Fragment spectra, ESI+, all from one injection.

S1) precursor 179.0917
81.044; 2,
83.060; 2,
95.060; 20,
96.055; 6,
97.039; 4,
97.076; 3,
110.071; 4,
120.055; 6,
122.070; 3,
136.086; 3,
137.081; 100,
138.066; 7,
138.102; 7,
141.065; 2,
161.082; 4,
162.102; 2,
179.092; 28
Ion formula C8H11N4O+; adduct and structure open. tR 5.8 min.
Peak assignments: 95.060 = C5H7N2+ (C3H4N2O lost); 96.055 = C4H6N3+ (C4H5NO lost); 97.039 = C4H5N2O+ (C4H6N2 lost); 110.071 = C5H8N3+ (C3H3NO lost); 120.055 = C6H6N3+ (C2H5NO lost); 137.081 = C6H9N4+ (C2H2O lost); 138.066 = C6H8N3O+ (C2H3N lost); 179.092 = precursor

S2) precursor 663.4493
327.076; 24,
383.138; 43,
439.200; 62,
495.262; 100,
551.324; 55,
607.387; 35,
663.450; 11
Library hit: Tris(2,4-di-tert-butylphenyl)phosphate; C42H63O4P; [M+H]+; CC(C)(C)c1ccc(OP(=O)(Oc2ccc(C(C)(C)C)cc2C(C)(C)C)Oc2ccc(C(C)(C)C)cc2C(C)(C)C)c(C(C)(C)C)c1. tR 6.6 min.
Peak assignments: 383.138 = C22H24O4P+; 439.200 = C26H32O4P+; 495.262 = C30H40O4P+; 551.324 = C34H48O4P+; 607.387 = C38H56O4P+ (C4H8 lost); 663.450 = precursor

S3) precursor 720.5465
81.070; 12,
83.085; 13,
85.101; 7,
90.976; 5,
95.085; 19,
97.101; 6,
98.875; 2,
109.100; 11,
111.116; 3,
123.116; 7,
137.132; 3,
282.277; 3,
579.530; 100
Fragments are those of a phosphatidylethanolamine. Mass fits PE 34:0, C39H78NO8P, as [M+H]+. Only the total of carbons and double bonds is known. tR 7.7 min.
Peak assignments: 81.070 = C6H9+; 83.085 = C6H11+; 85.101 = C6H13+; 95.085 = C7H11+; 97.101 = C7H13+; 109.100 = C8H13+; 123.116 = C9H15+; 579.530 = C37H71O4+

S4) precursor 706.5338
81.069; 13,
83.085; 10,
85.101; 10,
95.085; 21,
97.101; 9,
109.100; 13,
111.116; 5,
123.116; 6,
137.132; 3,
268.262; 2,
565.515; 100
phosphatidylethanolamine; PE 33:0; C38H76NO8P; [M+H]+. tR 5.5 min.
Peak assignments: 81.069 = C6H9+; 83.085 = C6H11+; 85.101 = C6H13+; 95.085 = C7H11+; 97.101 = C7H13+; 109.100 = C8H13+; 111.116 = C8H15+; 123.116 = C9H15+; 565.515 = C36H69O4+

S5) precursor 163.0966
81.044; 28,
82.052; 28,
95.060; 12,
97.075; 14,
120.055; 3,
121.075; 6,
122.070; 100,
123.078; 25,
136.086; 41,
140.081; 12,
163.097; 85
Ion formula C8H11N4+; adduct and structure open. tR 6.2 min.
Peak assignments: 81.044 = C4H5N2+ (C4H6N2 lost); 95.060 = C5H7N2+ (C3H4N2 lost); 97.075 = C5H9N2+ (C3H2N2 lost); 121.075 = C7H9N2+ (CH2N2 lost); 122.070 = C6H8N3+ (C2H3N lost); 123.078 = C6H9N3+•; 136.086 = C7H10N3+ (HCN lost); 163.097 = precursor

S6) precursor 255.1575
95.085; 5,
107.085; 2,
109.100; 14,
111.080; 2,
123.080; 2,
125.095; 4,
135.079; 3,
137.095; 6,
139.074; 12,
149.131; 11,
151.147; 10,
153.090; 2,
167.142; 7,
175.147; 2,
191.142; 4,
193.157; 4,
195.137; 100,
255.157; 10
Likely formula C14H22O4 ([M+H]+, ion C14H23O4+). tR 3.9 min.
Peak assignments: 95.085 = C7H11+; 109.100 = C8H13+; 137.095 = C9H13O+; 139.074 = C8H11O2+; 149.131 = C11H17+; 151.147 = C11H19+; 167.142 = C11H19O+ (C3H4O3 lost); 195.137 = C12H19O2+ (C2H4O2 lost); 255.157 = precursor

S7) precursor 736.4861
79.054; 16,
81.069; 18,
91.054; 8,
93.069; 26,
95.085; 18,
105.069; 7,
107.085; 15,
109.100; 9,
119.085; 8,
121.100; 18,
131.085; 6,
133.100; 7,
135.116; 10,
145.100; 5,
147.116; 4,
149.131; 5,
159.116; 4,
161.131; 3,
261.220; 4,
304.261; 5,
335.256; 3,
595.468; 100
PE 36:6, C41H70NO8P, [M+H]+; phosphatidylethanolamine by its class-specific fragments. tR 5.7 min.
Peak assignments: 79.054 = C6H7+; 81.069 = C6H9+; 91.054 = C7H7+; 93.069 = C7H9+; 95.085 = C7H11+; 105.069 = C8H9+; 107.085 = C8H11+; 109.100 = C8H13+; 119.085 = C9H11+; 121.100 = C9H13+; 131.085 = C10H11+; 133.100 = C10H13+; 135.116 = C10H15+; 145.100 = C11H13+; 147.116 = C11H15+; 149.131 = C11H17+; 261.220 = C18H29O+; 304.261 = C20H34NO+; 595.468 = C39H63O4+

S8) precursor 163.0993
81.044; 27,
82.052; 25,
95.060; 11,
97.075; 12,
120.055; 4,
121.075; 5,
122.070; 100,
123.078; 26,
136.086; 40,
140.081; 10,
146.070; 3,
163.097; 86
Ion formula C8H11N4+; adduct and structure open. tR 6.3 min.
Peak assignments: 81.044 = C4H5N2+ (C4H6N2 lost); 95.060 = C5H7N2+ (C3H4N2 lost); 97.075 = C5H9N2+ (C3H2N2 lost); 120.055 = C6H6N3+ (C2H5N lost); 121.075 = C7H9N2+ (CH2N2 lost); 122.070 = C6H8N3+ (C2H3N lost); 123.078 = C6H9N3+•; 136.086 = C7H10N3+ (HCN lost); 163.097 = precursor

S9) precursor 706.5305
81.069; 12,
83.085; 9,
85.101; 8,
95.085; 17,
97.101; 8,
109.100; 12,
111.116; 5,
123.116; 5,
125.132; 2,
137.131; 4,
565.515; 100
Fragments are those of a phosphatidylethanolamine. Mass fits PE 33:0, C38H76NO8P, as [M+H]+. tR 7.7 min.
Peak assignments: 81.069 = C6H9+; 83.085 = C6H11+; 85.101 = C6H13+; 95.085 = C7H11+; 97.101 = C7H13+; 109.100 = C8H13+; 111.116 = C8H15+; 123.116 = C9H15+; 565.515 = C36H69O4+

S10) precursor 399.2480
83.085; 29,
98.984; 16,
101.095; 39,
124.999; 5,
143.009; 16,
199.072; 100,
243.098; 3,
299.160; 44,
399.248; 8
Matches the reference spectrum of Tri(butoxyethyl)phosphate. Formula C18H39O7P, ion [M+H]+, structure C(COP(=O)(OCCOCCCC)OCCOCCCC)OCCCC. Regioisomers cannot be ruled out by MS2. tR 5.2 min.
Peak assignments: 83.085 = C6H11+; 98.984 = H4O4P+; 101.095 = C6H13O+ from *CCOCCCC; 124.999 = C2H6O4P+; 143.009 = C2H8O5P+; 199.072 = C6H16O5P+; 243.098 = C8H20O6P+; 299.160 = C12H28O6P+ from *OP(=O)(OCCOCCCC)OCCOCCCC; 399.248 = precursor

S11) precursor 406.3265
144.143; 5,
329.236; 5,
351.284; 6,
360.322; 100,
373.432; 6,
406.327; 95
Likely formula C23H45NO3 ([M+Na]+, ion C23H45NNaO3+). Another ion of the same compound would help confirm this. tR 5.8 min.
Peak assignments: 351.284 = C20H40NaO3+ (C3H5N lost); 360.322 = C22H43NNaO+ (CH2O2 lost); 406.327 = precursor

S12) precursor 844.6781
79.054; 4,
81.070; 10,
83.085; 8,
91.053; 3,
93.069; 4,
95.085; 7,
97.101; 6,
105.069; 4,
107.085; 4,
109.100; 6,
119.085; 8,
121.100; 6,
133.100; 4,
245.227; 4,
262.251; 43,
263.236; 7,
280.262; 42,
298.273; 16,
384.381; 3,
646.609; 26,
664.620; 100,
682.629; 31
Likely formula C48H93NO10 ([M+H]+, ion C48H94NO10+). Likely class: Sphingolipids. tR 5.7 min.
Peak assignments: 81.070 = C6H9+; 83.085 = C6H11+; 95.085 = C7H11+; 97.101 = C7H13+; 109.100 = C8H13+; 119.085 = C9H11+; 121.100 = C9H13+; 262.251 = C18H32N+; 263.236 = C18H31O+; 280.262 = C18H34NO+; 298.273 = C18H36NO2+; 646.609 = C42H80NO3+; 664.620 = C42H82NO4+; 682.629 = C42H84NO5+

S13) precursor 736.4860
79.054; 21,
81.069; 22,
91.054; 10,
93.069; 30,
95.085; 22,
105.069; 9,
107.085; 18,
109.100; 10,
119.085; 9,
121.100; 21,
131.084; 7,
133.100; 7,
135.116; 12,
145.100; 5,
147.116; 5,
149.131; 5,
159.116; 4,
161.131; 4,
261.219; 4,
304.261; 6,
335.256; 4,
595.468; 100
phosphatidylethanolamine; PE 36:6; C41H70NO8P; [M+H]+. tR 7.7 min.
Peak assignments: 79.054 = C6H7+; 81.069 = C6H9+; 91.054 = C7H7+; 93.069 = C7H9+; 95.085 = C7H11+; 105.069 = C8H9+; 107.085 = C8H11+; 109.100 = C8H13+; 119.085 = C9H11+; 121.100 = C9H13+; 131.084 = C10H11+; 133.100 = C10H13+; 135.116 = C10H15+; 145.100 = C11H13+; 147.116 = C11H15+; 149.131 = C11H17+; 261.219 = C18H29O+; 304.261 = C20H34NO+; 335.256 = C21H35O3+; 595.468 = C39H63O4+

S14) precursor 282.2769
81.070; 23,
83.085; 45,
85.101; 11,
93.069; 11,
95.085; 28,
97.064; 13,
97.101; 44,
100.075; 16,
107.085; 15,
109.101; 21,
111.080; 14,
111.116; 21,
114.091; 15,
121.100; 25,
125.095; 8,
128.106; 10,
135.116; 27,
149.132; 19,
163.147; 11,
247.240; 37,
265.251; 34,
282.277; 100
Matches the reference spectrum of FA 18:1 amide: C18H35NO, ion [M+H]+. Double-bond position and branching are not determined. tR 5.6 min.
Peak assignments: 81.070 = C6H9+; 83.085 = C6H11+; 85.101 = C6H13+; 93.069 = C7H9+; 95.085 = C7H11+; 97.064 = C6H9O+; 97.101 = C7H13+; 100.075 = C5H10NO+; 107.085 = C8H11+; 109.101 = C8H13+; 111.080 = C7H11O+; 111.116 = C8H15+; 114.091 = C6H12NO+; 121.100 = C9H13+; 125.095 = C8H13O+; 128.106 = C7H14NO+; 135.116 = C10H15+; 149.132 = C11H17+; 247.240 = C18H31+ (H2O + NH3 lost); 265.251 = C18H33O+ (NH3 lost); 282.277 = precursor

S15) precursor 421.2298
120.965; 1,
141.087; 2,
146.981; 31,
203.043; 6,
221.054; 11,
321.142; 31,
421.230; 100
Likely formula C18H39O7P ([M+Na]+, ion C18H39NaO7P+). tR 5.2 min.
Candidates for C18H39O7P [M+Na]+, with the chance of each: Tri(butoxyethyl)phosphate, CCCCOCCOP(=O)(OCCOCCCC)OCCOCCCC (17%); none of these (83%)
Peak assignments: 141.087 = C6H14NaO2+; 146.981 = C2H5NaO4P+; 203.043 = C6H13NaO4P+; 221.054 = C6H15NaO5P+; 321.142 = C12H27NaO6P+; 421.230 = precursor

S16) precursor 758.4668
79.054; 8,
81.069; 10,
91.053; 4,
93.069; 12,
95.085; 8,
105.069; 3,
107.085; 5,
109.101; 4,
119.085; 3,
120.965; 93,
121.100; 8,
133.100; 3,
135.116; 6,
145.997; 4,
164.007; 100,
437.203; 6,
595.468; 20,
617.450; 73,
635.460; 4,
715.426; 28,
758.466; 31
Likely formula C41H70NO8P ([M+Na]+, ion C41H70NNaO8P+). tR 5.6 min.
Peak assignments: 79.054 = C6H7+; 81.069 = C6H9+; 93.069 = C7H9+; 95.085 = C7H11+; 107.085 = C8H11+; 121.100 = C9H13+; 135.116 = C10H15+; 164.007 = C2H8NNaO4P+; 617.450 = C39H62NaO4+; 715.426 = C39H65NaO8P+ (C2H5N lost); 758.466 = precursor

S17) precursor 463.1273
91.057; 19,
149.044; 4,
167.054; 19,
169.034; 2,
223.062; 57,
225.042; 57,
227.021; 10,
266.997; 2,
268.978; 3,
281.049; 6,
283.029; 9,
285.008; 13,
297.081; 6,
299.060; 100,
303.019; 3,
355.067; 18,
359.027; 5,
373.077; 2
Ion formula C23H22F3N2O3S+; adduct and structure open. tR 5.4 min.
Peak assignments: 91.057 = C4H11S+; 299.060 = C16H9F2N2O2+; 359.027 = C17H9F2N2O3S+

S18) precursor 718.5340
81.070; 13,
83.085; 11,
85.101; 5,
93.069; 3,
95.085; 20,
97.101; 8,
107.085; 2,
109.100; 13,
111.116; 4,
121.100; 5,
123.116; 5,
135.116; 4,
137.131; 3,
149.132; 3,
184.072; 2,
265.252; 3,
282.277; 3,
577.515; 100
phosphatidylethanolamine; PE 34:1; C39H76NO8P; [M+H]+. tR 5.5 min.
Peak assignments: 81.070 = C6H9+; 83.085 = C6H11+; 85.101 = C6H13+; 95.085 = C7H11+; 97.101 = C7H13+; 109.100 = C8H13+; 111.116 = C8H15+; 121.100 = C9H13+; 123.116 = C9H15+; 135.116 = C10H15+; 577.515 = C37H69O4+

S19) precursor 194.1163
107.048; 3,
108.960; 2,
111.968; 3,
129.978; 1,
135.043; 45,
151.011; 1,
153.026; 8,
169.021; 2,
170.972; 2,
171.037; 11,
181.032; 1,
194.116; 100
Ion formula C11H16NO2+; adduct and structure open. tR 1.3 min.
Peak assignments: 107.048 = C7H7O+ (C4H9NO lost); 135.043 = C8H7O2+ (C3H9N lost); 194.116 = precursor

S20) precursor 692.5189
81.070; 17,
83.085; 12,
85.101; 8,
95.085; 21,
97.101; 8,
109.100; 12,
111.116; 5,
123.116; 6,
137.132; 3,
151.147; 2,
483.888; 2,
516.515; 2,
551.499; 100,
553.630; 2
PE 32:0, C37H74NO8P, [M+H]+; phosphatidylethanolamine by its class-specific fragments. tR 5.5 min.
Peak assignments: 81.070 = C6H9+; 83.085 = C6H11+; 85.101 = C6H13+; 95.085 = C7H11+; 97.101 = C7H13+; 109.100 = C8H13+; 111.116 = C8H15+; 123.116 = C9H15+; 551.499 = C35H67O4+

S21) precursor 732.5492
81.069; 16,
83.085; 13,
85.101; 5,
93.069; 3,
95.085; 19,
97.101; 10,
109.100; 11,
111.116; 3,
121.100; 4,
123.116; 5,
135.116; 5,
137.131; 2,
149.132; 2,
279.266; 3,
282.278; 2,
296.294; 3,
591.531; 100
Lipid: PE 35:1 (C40H78NO8P, [M+H]+). Sum composition; the individual chains are not resolved. tR 5.4 min.
Peak assignments: 81.069 = C6H9+; 83.085 = C6H11+; 85.101 = C6H13+; 95.085 = C7H11+; 97.101 = C7H13+; 109.100 = C8H13+; 123.116 = C9H15+; 135.116 = C10H15+; 591.531 = C38H71O4+

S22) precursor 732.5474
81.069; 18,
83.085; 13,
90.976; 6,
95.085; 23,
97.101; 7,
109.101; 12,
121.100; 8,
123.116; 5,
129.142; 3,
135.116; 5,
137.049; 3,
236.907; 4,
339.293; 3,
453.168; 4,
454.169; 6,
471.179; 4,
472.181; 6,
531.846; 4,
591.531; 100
Level 3: PE 35:1 | C40H78NO8P | [M+H]+. tR 7.7 min.
Peak assignments: 81.069 = C6H9+; 83.085 = C6H11+; 95.085 = C7H11+; 97.101 = C7H13+; 109.101 = C8H13+; 121.100 = C9H13+; 123.116 = C9H15+; 135.116 = C10H15+; 591.531 = C38H71O4+

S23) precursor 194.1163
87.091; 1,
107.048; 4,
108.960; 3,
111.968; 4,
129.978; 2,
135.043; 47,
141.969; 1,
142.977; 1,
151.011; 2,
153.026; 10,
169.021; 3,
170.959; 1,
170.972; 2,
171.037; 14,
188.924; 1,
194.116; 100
Ion formula C11H16NO2+; adduct and structure open. tR 0.7 min.
Peak assignments: 107.048 = C7H7O+ (C4H9NO lost); 135.043 = C8H7O2+ (C3H9N lost); 194.116 = precursor

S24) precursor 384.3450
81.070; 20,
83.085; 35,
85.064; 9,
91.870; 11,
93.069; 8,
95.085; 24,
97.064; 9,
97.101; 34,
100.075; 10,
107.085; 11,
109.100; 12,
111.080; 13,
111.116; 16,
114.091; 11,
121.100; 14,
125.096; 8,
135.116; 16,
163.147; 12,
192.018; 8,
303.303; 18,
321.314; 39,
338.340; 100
Likely formula C23H45NO3 ([M+H]+, ion C23H46NO3+). tR 5.8 min.
Candidates for C23H45NO3 [M+H]+, with the chance of each: 23-amino-23-oxotricosanoic acid, NC(=O)CCCCCCCCCCCCCCCCCCCCCC(=O)O (14%); none of these (86%)
Peak assignments: 81.070 = C6H9+; 83.085 = C6H11+; 85.064 = C5H9O+; 93.069 = C7H9+; 95.085 = C7H11+; 97.064 = C6H9O+; 97.101 = C7H13+; 100.075 = C5H10NO+; 107.085 = C8H11+; 109.100 = C8H13+; 111.080 = C7H11O+; 111.116 = C8H15+; 114.091 = C6H12NO+; 121.100 = C9H13+; 125.096 = C8H13O+; 135.116 = C10H15+; 163.147 = C12H19+; 303.303 = C22H39+ (CH7NO3 lost); 321.314 = C22H41O+ (CH5NO2 lost); 338.340 = C22H44NO+ (CH2O2 lost)

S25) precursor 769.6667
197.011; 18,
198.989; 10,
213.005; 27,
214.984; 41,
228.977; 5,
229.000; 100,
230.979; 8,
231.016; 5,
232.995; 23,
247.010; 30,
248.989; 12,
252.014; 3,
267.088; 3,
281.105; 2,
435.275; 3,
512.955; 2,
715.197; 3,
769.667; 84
Unknown. tR 6.5 min.

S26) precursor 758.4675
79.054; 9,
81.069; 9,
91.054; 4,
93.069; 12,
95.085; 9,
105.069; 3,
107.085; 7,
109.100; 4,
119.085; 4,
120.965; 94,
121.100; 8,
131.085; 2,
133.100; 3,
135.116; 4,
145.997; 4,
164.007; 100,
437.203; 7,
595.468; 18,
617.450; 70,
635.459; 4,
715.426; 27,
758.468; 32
Likely formula C41H70NO8P ([M+Na]+, ion C41H70NNaO8P+). tR 7.7 min.
Peak assignments: 79.054 = C6H7+; 81.069 = C6H9+; 91.054 = C7H7+; 93.069 = C7H9+; 95.085 = C7H11+; 107.085 = C8H11+; 121.100 = C9H13+; 135.116 = C10H15+; 145.997 = C2H6NNaO3P+; 164.007 = C2H8NNaO4P+; 437.203 = C21H35NaO6P+; 617.450 = C39H62NaO4+; 715.426 = C39H65NaO8P+ (C2H5N lost); 758.468 = precursor

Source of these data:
Mass spectrometer: Q Exactive
Sample metadata: run type: blank
Title: Bacterized roots 3 (missing samples)
